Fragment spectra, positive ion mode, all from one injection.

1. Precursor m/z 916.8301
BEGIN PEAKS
617.551 100.0 "C40H73O4+"
618.554 74.8
603.535 49.9 "C39H71O4+"
604.539 37.1
265.253 23.3 "C18H33O+"
95.085 18.7 "C7H11+"
109.101 14.4 "C8H13+"
135.117 14.3 "C10H15+"
121.101 13.2 "C9H13+"
589.519 11.6 "C38H69O4+"
END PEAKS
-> [M+NH4]+ of TG 55:3, C58H106O6 (rule-based lipid annotation). Eluted at 71.6 min.

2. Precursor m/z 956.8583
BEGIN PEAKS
95.085 100.0 "C7H11+"
109.101 70.4 "C8H13+"
121.101 60.7 "C9H13+"
135.117 54.7 "C10H15+"
657.582 41.7 "C43H77O4+"
97.101 36.5 "C7H13+"
123.117 36.3 "C9H15+"
93.070 31.8 "C7H9+"
107.085 29.8 "C8H11+"
149.133 26.9 "C11H17+"
END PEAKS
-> triacylglycerol; TG 58:4; C61H110O6; [M+NH4]+. Eluted at 72.1 min.

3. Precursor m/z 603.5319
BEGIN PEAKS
603.535 100.0 "precursor"
265.253 18.9 "C18H33O+"
95.085 10.2 "C7H11+"
135.117 8.8 "C10H15+"
109.101 7.8 "C8H13+"
121.101 7.4 "C9H13+"
247.242 6.8 "C18H31+"
97.101 6.5 "C7H13+"
149.133 5.0 "C11H17+"
111.117 3.7 "C8H15+"
END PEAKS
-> C39H71O4+; most likely C39H72O5 as [M+H-H2O]+. No structure assigned. Estimated probability 0.96. Eluted at 72.0 min.

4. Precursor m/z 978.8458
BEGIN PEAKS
633.582 100.0 "C41H77O4+"
95.085 20.6 "C7H11+"
109.101 16.9 "C8H13+"
651.535 14.9 "C43H71O4+"
677.550 13.9 "C45H73O4+"
131.086 11.8 "C10H11+"
97.101 11.7 "C7H13+"
121.101 10.9 "C9H13+"
135.117 9.9 "C10H15+"
91.054 9.7 "C7H7+"
END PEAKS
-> triacylglycerol; TG 60:7; C63H108O6; [M+NH4]+. Eluted at 71.7 min.

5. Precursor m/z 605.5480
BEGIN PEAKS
605.551 100.0 "precursor"
95.085 34.5 "C7H11+"
109.101 27.3 "C8H13+"
97.101 19.0 "C7H13+"
265.253 15.3 "C18H33O+"
123.117 13.9 "C9H15+"
135.117 13.5 "C10H15+"
121.101 12.9 "C9H13+"
111.117 9.8 "C8H15+"
149.133 7.8 "C11H17+"
END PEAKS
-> C39H73O4+; most likely C39H74O5 as [M+H-H2O]+. No structure assigned. Likely class: Glycerolipids. Estimated probability 0.95. Eluted at 71.9 min.

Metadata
Sample origin: Homo sapiens
Acquired on: LTQ Orbitrap Velos
Sample: time: 18 hours; material: Calu-3 2B4 cells; treatment: MERS-CoV delta4b mutant infection; method: lipidomics, positive mode
Project: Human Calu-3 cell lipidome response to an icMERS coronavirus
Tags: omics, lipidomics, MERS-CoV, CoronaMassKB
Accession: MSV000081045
